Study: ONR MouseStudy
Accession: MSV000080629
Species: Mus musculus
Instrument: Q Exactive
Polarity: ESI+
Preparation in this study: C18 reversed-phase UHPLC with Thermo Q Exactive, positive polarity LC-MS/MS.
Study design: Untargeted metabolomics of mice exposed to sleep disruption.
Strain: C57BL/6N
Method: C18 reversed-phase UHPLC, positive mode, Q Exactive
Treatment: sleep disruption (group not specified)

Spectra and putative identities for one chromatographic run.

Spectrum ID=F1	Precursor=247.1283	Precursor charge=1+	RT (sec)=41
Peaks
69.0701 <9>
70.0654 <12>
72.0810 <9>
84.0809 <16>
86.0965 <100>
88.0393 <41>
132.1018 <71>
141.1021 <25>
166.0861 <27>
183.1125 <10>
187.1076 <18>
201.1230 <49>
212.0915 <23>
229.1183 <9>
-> [M+H]+, C10H18N2O5, CC(C)CC(NC(=O)C(N)CC(=O)O)C(=O)O, aspartylleucine [level 2] Stereochemistry is not determined. (Carboxylic acids and derivatives).
Peaks:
69.0701 = C5H9+
70.0654 = C4H8N+
72.0810 = C4H10N+
84.0809 = C5H10N+
86.0965 = C5H12N+
88.0393 = C3H6NO2+
132.1018 = C6H14NO2+
141.1021 = C7H13N2O+
166.0861 = C9H12NO2+
183.1125 = C9H15N2O2+
187.1076 = C8H15N2O3+
201.1230 = C9H17N2O3+
212.0915 = C10H14NO4+
229.1183 = C10H17N2O4+

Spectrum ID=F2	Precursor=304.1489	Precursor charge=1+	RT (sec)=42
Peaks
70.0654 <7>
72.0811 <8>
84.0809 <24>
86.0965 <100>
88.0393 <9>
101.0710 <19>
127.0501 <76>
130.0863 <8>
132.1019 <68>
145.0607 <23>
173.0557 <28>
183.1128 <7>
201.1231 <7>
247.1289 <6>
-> C12H22N3O6+; most likely C12H21N3O6 as [M+H]+. No structure assigned.
Ranked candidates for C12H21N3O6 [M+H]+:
Gly-Asp-Ile, CCC(C)C(NC(=O)C(CC(=O)O)NC(=O)CN)C(=O)O 15%
Gly-Asp-Leu, CC(C)CC(NC(=O)C(CC(=O)O)NC(=O)CN)C(=O)O 7%
Asp-Gly-Leu, CC(C)CC(NC(=O)CNC(=O)C(N)CC(=O)O)C(=O)O 4%
not listed 74%
Peaks:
70.0654 = C4H8N+
72.0811 = C4H10N+
84.0809 = C5H10N+
86.0965 = C5H12N+
88.0393 = C3H6NO2+
101.0710 = C4H9N2O+
127.0501 = C5H7N2O2+
130.0863 = C6H12NO2+
132.1019 = C6H14NO2+
145.0607 = C5H9N2O3+
173.0557 = C6H9N2O4+
183.1128 = C9H15N2O2+
201.1231 = C9H17N2O3+
247.1289 = C10H19N2O5+

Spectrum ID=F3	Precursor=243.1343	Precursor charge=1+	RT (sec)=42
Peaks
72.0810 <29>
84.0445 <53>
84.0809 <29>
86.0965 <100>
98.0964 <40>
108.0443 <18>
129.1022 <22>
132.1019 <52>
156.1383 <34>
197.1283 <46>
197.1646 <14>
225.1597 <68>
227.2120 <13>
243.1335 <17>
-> The ion is C11H19N2O4+. Class: Carboxylic acids and derivatives.
Peaks:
72.0810 = C4H10N+
84.0445 = C4H6NO+
84.0809 = C5H10N+
86.0965 = C5H12N+
98.0964 = C6H12N+
108.0443 = C6H6NO+
129.1022 = C6H13N2O+
132.1019 = C6H14NO2+
156.1383 = C9H18NO+
197.1283 = C10H17N2O2+
243.1335 = C11H19N2O4+ precursor

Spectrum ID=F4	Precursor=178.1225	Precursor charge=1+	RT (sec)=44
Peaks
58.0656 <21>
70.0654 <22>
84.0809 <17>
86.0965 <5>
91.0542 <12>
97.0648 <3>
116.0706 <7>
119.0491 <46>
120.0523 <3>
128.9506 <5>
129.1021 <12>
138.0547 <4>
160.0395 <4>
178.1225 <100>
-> The ion is C11H16NO+.
Ranked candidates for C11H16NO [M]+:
(2-formylphenyl)methyl-trimethylazanium, C[N+](C)(C)Cc1ccccc1C=O 38%
(3-formylphenyl)methyl-trimethylazanium, C[N+](C)(C)Cc1cccc(C=O)c1 18%
trimethyl(phenacyl)azanium, C[N+](C)(C)CC(=O)c1ccccc1 8%
(4-formylphenyl)methyl-trimethylazanium, C[N+](C)(C)Cc1ccc(C=O)cc1 5%
not listed 31%
Peaks:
58.0656 = C3H8N+
70.0654 = C4H8N+
84.0809 = C5H10N+
86.0965 = C5H12N+
91.0542 = C7H7+
97.0648 = C6H9O+
119.0491 = C8H7O+
178.1225 = C11H16NO+ precursor

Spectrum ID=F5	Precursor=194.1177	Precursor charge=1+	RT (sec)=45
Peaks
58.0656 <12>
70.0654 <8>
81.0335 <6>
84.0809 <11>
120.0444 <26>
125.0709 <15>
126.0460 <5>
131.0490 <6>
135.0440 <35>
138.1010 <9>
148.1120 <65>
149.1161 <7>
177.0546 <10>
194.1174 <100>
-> C11H16NO2+; most likely C11H15NO2 as [M+H]+. No structure assigned.
Ranked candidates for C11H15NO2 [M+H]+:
2-(ethylamino)-3-phenylpropanoic acid, CCNC(Cc1ccccc1)C(=O)O 7%
N,N-Dimethyl-phenylalanine, CN(C)C(Cc1ccccc1)C(=O)O 4%
not listed 89%
Peaks:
58.0656 = C3H8N+
70.0654 = C4H8N+
81.0335 = C5H5O+
84.0809 = C5H10N+
120.0444 = C7H6NO+
131.0490 = C9H7O+
135.0440 = C8H7O2+
148.1120 = C10H14N+
194.1174 = C11H16NO2+ precursor

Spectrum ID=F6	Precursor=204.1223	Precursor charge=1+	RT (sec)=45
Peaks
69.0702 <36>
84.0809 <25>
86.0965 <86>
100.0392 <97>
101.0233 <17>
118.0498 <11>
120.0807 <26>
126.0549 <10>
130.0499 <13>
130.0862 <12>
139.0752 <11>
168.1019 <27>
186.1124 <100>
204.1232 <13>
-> The ion is C9H18NO4+.
Peaks:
69.0702 = C5H9+
84.0809 = C5H10N+
86.0965 = C5H12N+
100.0392 = C4H6NO2+
101.0233 = C4H5O3+
118.0498 = C4H8NO3+
120.0807 = C8H10N+
126.0549 = C6H8NO2+
130.0499 = C5H8NO3+
130.0862 = C6H12NO2+
139.0752 = C8H11O2+
168.1019 = C9H14NO2+
186.1124 = C9H16NO3+
204.1232 = C9H18NO4+ precursor

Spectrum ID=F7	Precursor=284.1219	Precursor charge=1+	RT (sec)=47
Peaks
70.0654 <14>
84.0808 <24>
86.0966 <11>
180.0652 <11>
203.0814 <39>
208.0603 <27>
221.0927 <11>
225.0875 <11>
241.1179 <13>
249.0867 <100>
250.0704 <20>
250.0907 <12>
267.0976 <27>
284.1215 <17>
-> The ion is C12H18N3O5+.
Peaks:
70.0654 = C4H8N+
84.0808 = C5H10N+
86.0966 = C5H12N+
180.0652 = C9H10NO3+
203.0814 = C11H11N2O2+
208.0603 = C10H10NO4+
221.0927 = C11H13N2O3+
225.0875 = C10H13N2O4+
241.1179 = C11H17N2O4+
249.0867 = C12H13N2O4+
267.0976 = C12H15N2O5+
284.1215 = C12H18N3O5+ precursor

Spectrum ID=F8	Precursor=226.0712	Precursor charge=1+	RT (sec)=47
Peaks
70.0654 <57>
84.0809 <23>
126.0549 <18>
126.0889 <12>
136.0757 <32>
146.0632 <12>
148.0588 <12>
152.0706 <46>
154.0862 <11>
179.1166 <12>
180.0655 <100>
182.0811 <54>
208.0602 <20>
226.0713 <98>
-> C10H12NO5+; most likely C10H11NO5 as [M+H]+. No structure assigned.
Peaks:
70.0654 = C4H8N+
126.0549 = C6H8NO2+
136.0757 = C8H10NO+
152.0706 = C8H10NO2+
154.0862 = C8H12NO2+
180.0655 = C9H10NO3+
182.0811 = C9H12NO3+
208.0602 = C10H10NO4+
226.0713 = C10H12NO5+ precursor

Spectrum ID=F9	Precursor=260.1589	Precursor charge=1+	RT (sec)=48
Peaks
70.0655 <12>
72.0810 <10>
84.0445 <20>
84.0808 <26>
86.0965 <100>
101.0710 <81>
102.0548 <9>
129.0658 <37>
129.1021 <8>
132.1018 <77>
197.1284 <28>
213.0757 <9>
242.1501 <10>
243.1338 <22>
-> C11H22N3O4+; most likely C11H21N3O4 as [M+H]+. No structure assigned.
Peaks:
70.0655 = C4H8N+
72.0810 = C4H10N+
84.0445 = C4H6NO+
84.0808 = C5H10N+
86.0965 = C5H12N+
101.0710 = C4H9N2O+
102.0548 = C4H8NO2+
129.0658 = C5H9N2O2+
129.1021 = C6H13N2O+
132.1018 = C6H14NO2+
197.1284 = C10H17N2O2+
242.1501 = C11H20N3O3+
243.1338 = C11H19N2O4+

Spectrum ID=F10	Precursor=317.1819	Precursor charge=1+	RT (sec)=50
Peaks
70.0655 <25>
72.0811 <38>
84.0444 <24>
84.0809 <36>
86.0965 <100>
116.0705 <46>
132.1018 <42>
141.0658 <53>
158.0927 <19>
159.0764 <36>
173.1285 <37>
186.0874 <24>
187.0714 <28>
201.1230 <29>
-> C13H25N4O5+; most likely C13H24N4O5 as [M+H]+. No structure assigned.
Ranked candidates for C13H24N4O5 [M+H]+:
Gln-Gly-Leu, CC(C)CC(NC(=O)CNC(=O)C(N)CCC(N)=O)C(=O)O 5%
Gln-Gly-Ile, CCC(C)C(NC(=O)CNC(=O)C(N)CCC(N)=O)C(=O)O 5%
not listed 90%
Peaks:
70.0655 = C4H8N+
72.0811 = C4H10N+
84.0444 = C4H6NO+
84.0809 = C5H10N+
86.0965 = C5H12N+
116.0705 = C5H10NO2+
132.1018 = C6H14NO2+
141.0658 = C6H9N2O2+
158.0927 = C6H12N3O2+
159.0764 = C6H11N2O3+
173.1285 = C8H17N2O2+
186.0874 = C7H12N3O3+
187.0714 = C7H11N2O4+
201.1230 = C9H17N2O3+

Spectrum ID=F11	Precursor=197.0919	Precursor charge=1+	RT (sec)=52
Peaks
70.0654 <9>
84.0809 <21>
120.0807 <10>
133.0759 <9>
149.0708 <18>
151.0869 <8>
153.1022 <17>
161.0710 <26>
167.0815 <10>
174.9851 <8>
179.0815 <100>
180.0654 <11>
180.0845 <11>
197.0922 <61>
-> The ion is C9H13N2O3+.
Peaks:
70.0654 = C4H8N+
84.0809 = C5H10N+
120.0807 = C8H10N+
133.0759 = C8H9N2+
149.0708 = C8H9N2O+
151.0869 = C8H11N2O+
153.1022 = C8H13N2O+
161.0710 = C9H9N2O+
167.0815 = C8H11N2O2+
179.0815 = C9H11N2O2+
180.0654 = C9H10NO3+
197.0922 = C9H13N2O3+ precursor

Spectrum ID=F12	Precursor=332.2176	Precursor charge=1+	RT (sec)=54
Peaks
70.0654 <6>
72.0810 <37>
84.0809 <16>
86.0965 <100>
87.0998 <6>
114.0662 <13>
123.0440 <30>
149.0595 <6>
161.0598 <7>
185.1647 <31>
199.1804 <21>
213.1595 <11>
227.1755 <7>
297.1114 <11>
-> C15H30N3O5+; most likely C15H29N3O5 as [M+H]+. No structure assigned.
Ranked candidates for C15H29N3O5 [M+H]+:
Leu-Val-Thr, CC(C)CC(N)C(=O)NC(C(=O)NC(C(=O)O)C(C)O)C(C)C 8%
Ile-Val-Thr, CCC(C)C(N)C(=O)NC(C(=O)NC(C(=O)O)C(C)O)C(C)C 3%
not listed 89%
Peaks:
70.0654 = C4H8N+
72.0810 = C4H10N+
84.0809 = C5H10N+
86.0965 = C5H12N+
114.0662 = C4H8N3O+
123.0440 = C7H7O2+
149.0595 = C9H9O2+
161.0598 = C10H9O2+
185.1647 = C10H21N2O+
199.1804 = C11H23N2O+
213.1595 = C11H21N2O2+
227.1755 = C12H23N2O2+

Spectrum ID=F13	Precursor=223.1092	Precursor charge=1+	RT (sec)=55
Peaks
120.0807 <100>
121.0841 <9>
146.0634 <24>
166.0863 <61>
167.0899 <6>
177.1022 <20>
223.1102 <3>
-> Unassigned.

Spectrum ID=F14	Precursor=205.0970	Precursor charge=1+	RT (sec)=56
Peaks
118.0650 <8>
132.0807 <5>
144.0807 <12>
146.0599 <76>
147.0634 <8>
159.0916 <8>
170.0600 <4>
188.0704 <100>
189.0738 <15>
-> Putatively Tryptophan (C11H12N2O2, [M+H]+): NC(Cc1c[nH]c2ccccc12)C(=O)O Alternative with the same formula: O=C(O)CNCc1c[nH]c2ccccc12. Compound class: Organoheterocyclic compounds > Indoles and derivatives.
Peaks:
118.0650 = C8H8N+
132.0807 = C9H10N+
144.0807 = C10H10N+
146.0599 = C9H8NO+
159.0916 = C10H11N2+
170.0600 = C11H8NO+
188.0704 = C11H10NO2+

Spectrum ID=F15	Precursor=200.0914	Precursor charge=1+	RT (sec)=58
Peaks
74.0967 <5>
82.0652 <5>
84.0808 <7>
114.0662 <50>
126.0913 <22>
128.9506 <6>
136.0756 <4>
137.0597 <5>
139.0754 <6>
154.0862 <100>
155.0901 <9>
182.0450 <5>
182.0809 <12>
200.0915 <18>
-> The ion is C9H14NO4+.
Ranked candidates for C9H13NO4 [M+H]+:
1-(2-oxopropanoyl)piperidine-2-carboxylic acid, CC(=O)C(=O)N1CCCCC1C(=O)O 14%
not listed 86%
Peaks:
82.0652 = C5H8N+
84.0808 = C5H10N+
126.0913 = C7H12NO+
136.0756 = C8H10NO+
137.0597 = C8H9O2+
139.0754 = C8H11O2+
154.0862 = C8H12NO2+
182.0809 = C9H12NO3+
200.0915 = C9H14NO4+ precursor

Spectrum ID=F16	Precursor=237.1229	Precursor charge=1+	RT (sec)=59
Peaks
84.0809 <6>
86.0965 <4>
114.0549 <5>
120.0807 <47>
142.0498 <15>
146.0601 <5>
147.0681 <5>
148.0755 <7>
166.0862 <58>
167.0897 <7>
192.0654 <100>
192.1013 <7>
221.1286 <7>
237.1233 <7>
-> The ion is C12H17N2O3+.
Peaks:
84.0809 = C5H10N+
86.0965 = C5H12N+
114.0549 = C5H8NO2+
120.0807 = C8H10N+
142.0498 = C6H8NO3+
146.0601 = C9H8NO+
148.0755 = C9H10NO+
166.0862 = C9H12NO2+
192.0654 = C10H10NO3+
192.1013 = C11H14NO2+
237.1233 = C12H17N2O3+ precursor

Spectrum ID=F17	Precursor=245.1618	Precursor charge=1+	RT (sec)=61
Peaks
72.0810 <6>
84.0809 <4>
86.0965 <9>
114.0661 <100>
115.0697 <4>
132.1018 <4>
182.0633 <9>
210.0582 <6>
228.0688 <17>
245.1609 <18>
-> C10H21N4O3+; most likely C10H20N4O3 as [M+H]+. No structure assigned.
Ranked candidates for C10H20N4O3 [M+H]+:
CCC(C)C(NC(=O)CN(C)C(=N)N)C(=O)O 16%
CC(C)CC(NC(=O)CN(C)C(=N)N)C(=O)O 11%
not listed 73%
Peaks:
72.0810 = C4H10N+
84.0809 = C5H10N+
86.0965 = C5H12N+
114.0661 = C4H8N3O+
132.1018 = C6H14NO2+
245.1609 = C10H21N4O3+ precursor

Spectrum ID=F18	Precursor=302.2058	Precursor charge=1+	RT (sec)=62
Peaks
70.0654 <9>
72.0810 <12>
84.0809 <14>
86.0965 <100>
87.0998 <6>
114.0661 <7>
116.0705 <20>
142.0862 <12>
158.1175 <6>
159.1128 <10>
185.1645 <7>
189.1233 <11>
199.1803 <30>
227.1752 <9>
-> C14H28N3O4+; most likely C14H27N3O4 as [M+H]+. No structure assigned.
Peaks:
70.0654 = C4H8N+
72.0810 = C4H10N+
84.0809 = C5H10N+
86.0965 = C5H12N+
114.0661 = C4H8N3O+
116.0705 = C5H10NO2+
142.0862 = C7H12NO2+
158.1175 = C8H16NO2+
159.1128 = C7H15N2O2+
185.1645 = C10H21N2O+
189.1233 = C8H17N2O3+
199.1803 = C11H23N2O+
227.1752 = C12H23N2O2+

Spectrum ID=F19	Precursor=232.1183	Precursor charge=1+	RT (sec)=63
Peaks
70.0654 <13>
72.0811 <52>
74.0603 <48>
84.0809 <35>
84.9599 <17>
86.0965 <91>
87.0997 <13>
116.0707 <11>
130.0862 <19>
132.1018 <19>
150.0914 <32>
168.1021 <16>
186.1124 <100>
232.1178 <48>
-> C10H18NO5+; most likely C10H17NO5 as [M+H]+. No structure assigned. Class: Carboxylic acids and derivatives.
Peaks:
70.0654 = C4H8N+
72.0811 = C4H10N+
74.0603 = C3H8NO+
84.0809 = C5H10N+
86.0965 = C5H12N+
116.0707 = C5H10NO2+
130.0862 = C6H12NO2+
132.1018 = C6H14NO2+
150.0914 = C9H12NO+
168.1021 = C9H14NO2+
186.1124 = C9H16NO3+
232.1178 = C10H18NO5+ precursor

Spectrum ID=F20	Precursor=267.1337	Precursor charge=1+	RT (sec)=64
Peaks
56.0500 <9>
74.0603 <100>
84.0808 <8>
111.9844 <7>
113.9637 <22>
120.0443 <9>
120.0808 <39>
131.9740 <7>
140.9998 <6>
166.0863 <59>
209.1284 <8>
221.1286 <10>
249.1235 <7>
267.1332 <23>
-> [M+H]+ of C13H18N2O4. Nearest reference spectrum H-Thr-Phe-OH, CC(O)C(N)C(=O)NC(Cc1ccccc1)C(=O)O; the fit is partial, so an isomer is as likely. (Carboxylic acids and derivatives).
Peaks:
56.0500 = C3H6N+
74.0603 = C3H8NO+
84.0808 = C5H10N+
120.0808 = C8H10N+
166.0863 = C9H12NO2+
221.1286 = C12H17N2O2+
249.1235 = C13H17N2O3+
267.1332 = C13H19N2O4+ precursor

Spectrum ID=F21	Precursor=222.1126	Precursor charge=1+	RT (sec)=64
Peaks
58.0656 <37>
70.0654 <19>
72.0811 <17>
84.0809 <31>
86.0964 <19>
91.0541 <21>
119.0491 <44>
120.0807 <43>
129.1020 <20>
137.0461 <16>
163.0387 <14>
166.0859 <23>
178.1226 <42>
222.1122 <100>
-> The ion is C12H16NO3+.
Peaks:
58.0656 = C3H8N+
70.0654 = C4H8N+
72.0811 = C4H10N+
84.0809 = C5H10N+
86.0964 = C5H12N+
91.0541 = C7H7+
119.0491 = C8H7O+
120.0807 = C8H10N+
137.0461 = C7H7NO2+•
163.0387 = C9H7O3+
166.0859 = C9H12NO2+
178.1226 = C11H16NO+
222.1122 = C12H16NO3+ precursor

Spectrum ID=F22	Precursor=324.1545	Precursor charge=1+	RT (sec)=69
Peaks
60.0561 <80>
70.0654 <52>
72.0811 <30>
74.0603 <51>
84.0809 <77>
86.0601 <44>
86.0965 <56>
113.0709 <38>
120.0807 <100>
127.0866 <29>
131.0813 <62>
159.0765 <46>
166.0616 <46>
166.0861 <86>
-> C15H22N3O5+; most likely C15H21N3O5 as [M+H]+. No structure assigned.
Ranked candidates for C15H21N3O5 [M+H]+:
Gly-Thr-Phe, CC(O)C(NC(=O)CN)C(=O)NC(Cc1ccccc1)C(=O)O 35%
Thr-Gly-Phe, CC(O)C(N)C(=O)NCC(=O)NC(Cc1ccccc1)C(=O)O 8%
not listed 57%
Peaks:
70.0654 = C4H8N+
72.0811 = C4H10N+
74.0603 = C3H8NO+
84.0809 = C5H10N+
86.0601 = C4H8NO+
86.0965 = C5H12N+
113.0709 = C5H9N2O+
120.0807 = C8H10N+
127.0866 = C6H11N2O+
131.0813 = C5H11N2O2+
159.0765 = C6H11N2O3+
166.0616 = C7H8N3O2+
166.0861 = C9H12NO2+

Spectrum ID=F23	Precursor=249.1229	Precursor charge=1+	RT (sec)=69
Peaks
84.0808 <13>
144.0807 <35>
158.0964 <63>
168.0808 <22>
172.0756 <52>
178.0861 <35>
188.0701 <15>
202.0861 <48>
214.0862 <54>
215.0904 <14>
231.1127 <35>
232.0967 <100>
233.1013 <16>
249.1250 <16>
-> The ion is C13H17N2O3+.
Peaks:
84.0808 = C5H10N+
144.0807 = C10H10N+
158.0964 = C11H12N+
168.0808 = C12H10N+
172.0756 = C11H10NO+
178.0861 = C10H12NO2+
188.0701 = C11H10NO2+
202.0861 = C12H12NO2+
214.0862 = C13H12NO2+
231.1127 = C13H15N2O2+
232.0967 = C13H14NO3+
249.1250 = C13H17N2O3+ precursor

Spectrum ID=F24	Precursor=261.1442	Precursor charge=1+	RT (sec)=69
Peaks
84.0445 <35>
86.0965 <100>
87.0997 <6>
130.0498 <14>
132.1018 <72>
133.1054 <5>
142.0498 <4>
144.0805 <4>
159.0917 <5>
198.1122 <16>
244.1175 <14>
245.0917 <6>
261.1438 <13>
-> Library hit: gamma-Glutamylleucine; C11H20N2O5; [M+H]+; CC(C)CC(NC(=O)CCC(N)C(=O)O)C(=O)O. Isomers are not excluded. Compound class: Organic acids and derivatives / Carboxylic acids and derivatives.
Peaks:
84.0445 = C4H6NO+
86.0965 = C5H12N+
130.0498 = C5H8NO3+
132.1018 = C6H14NO2+
142.0498 = C6H8NO3+
198.1122 = C10H16NO3+
244.1175 = C11H18NO5+
261.1438 = C11H21N2O5+ precursor

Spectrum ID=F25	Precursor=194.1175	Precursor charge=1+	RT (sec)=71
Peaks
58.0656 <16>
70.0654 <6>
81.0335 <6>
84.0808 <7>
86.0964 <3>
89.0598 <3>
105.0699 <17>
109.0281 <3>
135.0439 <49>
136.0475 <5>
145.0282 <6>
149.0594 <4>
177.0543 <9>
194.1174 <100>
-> The ion is C11H16NO2+.
Ranked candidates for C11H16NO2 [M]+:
(4-carboxyphenyl)methyl-trimethylazanium, C[N+](C)(C)Cc1ccc(C(=O)O)cc1 30%
(3-carboxyphenyl)methyl-trimethylazanium, C[N+](C)(C)Cc1cccc(C(=O)O)c1 4%
not listed 66%
Peaks:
58.0656 = C3H8N+
70.0654 = C4H8N+
81.0335 = C5H5O+
84.0808 = C5H10N+
86.0964 = C5H12N+
105.0699 = C8H9+
109.0281 = C6H5O2+
135.0439 = C8H7O2+
149.0594 = C9H9O2+
194.1174 = C11H16NO2+ precursor

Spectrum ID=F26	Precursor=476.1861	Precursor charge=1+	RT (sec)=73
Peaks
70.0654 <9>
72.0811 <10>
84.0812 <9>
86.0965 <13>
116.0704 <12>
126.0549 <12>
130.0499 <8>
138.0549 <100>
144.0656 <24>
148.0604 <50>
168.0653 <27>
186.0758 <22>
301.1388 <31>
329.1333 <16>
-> [M+H]+ of C19H29N3O11. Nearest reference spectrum (anNAM)-Ae, CC(=O)NC1C2OCC(O2)C(O)C1OC(C)C(=O)NC(C)C(=O)NC(CCC(=O)O)C(=O)O; the fit is partial, so an isomer is as likely.
Peaks:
84.0812 = C5H10N+
116.0704 = C5H10NO2+
126.0549 = C6H8NO2+
130.0499 = C5H8NO3+
138.0549 = C7H8NO2+
144.0656 = C6H10NO3+
148.0604 = C5H10NO4+
168.0653 = C8H10NO3+
186.0758 = C8H12NO4+
301.1388 = C13H21N2O6+
329.1333 = C14H21N2O7+

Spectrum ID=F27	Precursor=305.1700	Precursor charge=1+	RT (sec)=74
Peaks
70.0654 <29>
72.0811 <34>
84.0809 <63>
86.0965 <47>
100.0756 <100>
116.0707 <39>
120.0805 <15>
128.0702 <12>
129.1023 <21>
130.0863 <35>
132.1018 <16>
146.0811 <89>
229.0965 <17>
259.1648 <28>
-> C13H25N2O6+; most likely C13H24N2O6 as [M+H]+. No structure assigned. Class: Carboxylic acids and derivatives.
Peaks:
70.0654 = C4H8N+
72.0811 = C4H10N+
84.0809 = C5H10N+
86.0965 = C5H12N+
100.0756 = C5H10NO+
116.0707 = C5H10NO2+
120.0805 = C8H10N+
128.0702 = C6H10NO2+
129.1023 = C6H13N2O+
130.0863 = C6H12NO2+
132.1018 = C6H14NO2+
146.0811 = C6H12NO3+
259.1648 = C12H23N2O4+

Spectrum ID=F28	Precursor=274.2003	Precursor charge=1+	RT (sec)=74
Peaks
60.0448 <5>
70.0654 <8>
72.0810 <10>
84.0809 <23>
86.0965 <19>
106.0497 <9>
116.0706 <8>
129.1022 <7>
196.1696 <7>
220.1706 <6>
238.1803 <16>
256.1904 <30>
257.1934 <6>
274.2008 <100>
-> C14H28NO4+; most likely C14H27NO4 as [M+H]+. No structure assigned.
Peaks:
60.0448 = C2H6NO+
70.0654 = C4H8N+
72.0810 = C4H10N+
84.0809 = C5H10N+
86.0965 = C5H12N+
106.0497 = C3H8NO3+
116.0706 = C5H10NO2+
196.1696 = C12H22NO+
220.1706 = C14H22NO+
238.1803 = C14H24NO2+
256.1904 = C14H26NO3+
274.2008 = C14H28NO4+ precursor

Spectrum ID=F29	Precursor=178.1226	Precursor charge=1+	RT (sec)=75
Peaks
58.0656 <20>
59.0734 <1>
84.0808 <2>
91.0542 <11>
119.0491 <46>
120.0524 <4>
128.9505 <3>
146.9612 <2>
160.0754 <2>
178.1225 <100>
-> The ion is C11H16NO+. Class: Benzene and substituted derivatives.
Ranked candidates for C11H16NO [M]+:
(3-formylphenyl)methyl-trimethylazanium, C[N+](C)(C)Cc1cccc(C=O)c1 34%
(2-formylphenyl)methyl-trimethylazanium, C[N+](C)(C)Cc1ccccc1C=O 27%
trimethyl(phenacyl)azanium, C[N+](C)(C)CC(=O)c1ccccc1 16%
(4-formylphenyl)methyl-trimethylazanium, C[N+](C)(C)Cc1ccc(C=O)cc1 4%
not listed 19%
Peaks:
58.0656 = C3H8N+
91.0542 = C7H7+
119.0491 = C8H7O+
178.1225 = C11H16NO+ precursor

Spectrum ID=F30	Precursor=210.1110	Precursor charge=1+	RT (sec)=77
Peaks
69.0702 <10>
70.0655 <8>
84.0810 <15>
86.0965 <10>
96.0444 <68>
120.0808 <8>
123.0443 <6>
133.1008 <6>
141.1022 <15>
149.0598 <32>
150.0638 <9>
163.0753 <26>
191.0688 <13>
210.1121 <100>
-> The ion is C11H16NO3+.
Peaks:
69.0702 = C5H9+
70.0655 = C4H8N+
84.0810 = C5H10N+
86.0965 = C5H12N+
96.0444 = C5H6NO+
120.0808 = C8H10N+
123.0443 = C7H7O2+
149.0598 = C9H9O2+
163.0753 = C10H11O2+
210.1121 = C11H16NO3+ precursor

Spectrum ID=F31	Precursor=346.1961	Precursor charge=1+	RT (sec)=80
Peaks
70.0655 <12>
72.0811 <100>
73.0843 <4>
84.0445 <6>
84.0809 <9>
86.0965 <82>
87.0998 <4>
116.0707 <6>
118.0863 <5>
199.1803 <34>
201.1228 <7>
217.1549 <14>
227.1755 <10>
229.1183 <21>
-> C15H28N3O6+; most likely C15H27N3O6 as [M+H]+. No structure assigned.
Peaks:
70.0655 = C4H8N+
72.0811 = C4H10N+
84.0445 = C4H6NO+
84.0809 = C5H10N+
86.0965 = C5H12N+
116.0707 = C5H10NO2+
118.0863 = C5H12NO2+
199.1803 = C11H23N2O+
201.1228 = C9H17N2O3+
217.1549 = C10H21N2O3+
227.1755 = C12H23N2O2+
229.1183 = C10H17N2O4+

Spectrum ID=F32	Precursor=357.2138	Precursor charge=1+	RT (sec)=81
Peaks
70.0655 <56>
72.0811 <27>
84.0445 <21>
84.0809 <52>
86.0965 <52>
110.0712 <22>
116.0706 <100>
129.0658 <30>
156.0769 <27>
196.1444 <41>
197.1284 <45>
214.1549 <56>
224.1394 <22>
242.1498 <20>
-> C16H29N4O5+; most likely C16H28N4O5 as [M+H]+. No structure assigned. Class: Carboxylic acids and derivatives.
Ranked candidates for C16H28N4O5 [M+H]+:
Gln-Ile-Pro, CCC(C)C(NC(=O)C(N)CCC(N)=O)C(=O)N1CCCC1C(=O)O 14%
Gln-Leu-Pro, CC(C)CC(NC(=O)C(N)CCC(N)=O)C(=O)N1CCCC1C(=O)O 8%
not listed 78%
Peaks:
70.0655 = C4H8N+
72.0811 = C4H10N+
84.0445 = C4H6NO+
84.0809 = C5H10N+
86.0965 = C5H12N+
110.0712 = C5H8N3+
116.0706 = C5H10NO2+
129.0658 = C5H9N2O2+
156.0769 = C6H10N3O2+
196.1444 = C10H18N3O+
197.1284 = C10H17N2O2+
214.1549 = C10H20N3O2+
224.1394 = C11H18N3O2+
242.1498 = C11H20N3O3+

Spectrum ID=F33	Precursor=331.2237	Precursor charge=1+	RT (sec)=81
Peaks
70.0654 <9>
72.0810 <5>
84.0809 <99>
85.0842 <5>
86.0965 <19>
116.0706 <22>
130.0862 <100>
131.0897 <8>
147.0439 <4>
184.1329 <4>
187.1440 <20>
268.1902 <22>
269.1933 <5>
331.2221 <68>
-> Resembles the [M+H]+ spectrum of Lys-C8:0 (CCCCCCCC(=O)NC(CCCCN)C(=O)O, m/z 273.2173); the precursor differs by +C2H2O2. 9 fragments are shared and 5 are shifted. That gives C16H30N2O5 ([M+H]+). The scaffold is a hypothesis.
Peaks:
70.0654 = C4H8N+
72.0810 = C4H10N+
84.0809 = C5H10N+
86.0965 = C5H12N+
116.0706 = C5H10NO2+
130.0862 = C6H12NO2+
184.1329 = C10H18NO2+
268.1902 = C15H26NO3+
331.2221 = C16H31N2O5+ precursor
